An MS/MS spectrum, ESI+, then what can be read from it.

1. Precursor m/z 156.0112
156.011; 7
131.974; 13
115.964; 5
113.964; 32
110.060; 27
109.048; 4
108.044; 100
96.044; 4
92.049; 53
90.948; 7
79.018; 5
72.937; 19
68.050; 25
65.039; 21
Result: The ion is C6H6NO2S+. Elutes at 3.9 min.
Fragment ions: 156.011: C6H6NO2S+ (precursor); 113.964: C3NO2S+ (loss of C3H6); 108.044: C6H6NO+ (loss of OS); 92.049: C6H6N+ (loss of O2S); 79.018: C5H3O+ (loss of CH3NOS); 68.050: C4H6N+ (loss of C2O2S); 65.039: C5H5+ (loss of CHNO2S)

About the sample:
Instrument: Q Exactive
Preparation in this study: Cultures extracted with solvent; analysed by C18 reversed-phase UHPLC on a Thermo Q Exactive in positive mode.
Sample metadata: run type: standard; method: C18 RP-UHPLC positive, Q Exactive
Study: cheese cultures - Jan 2018
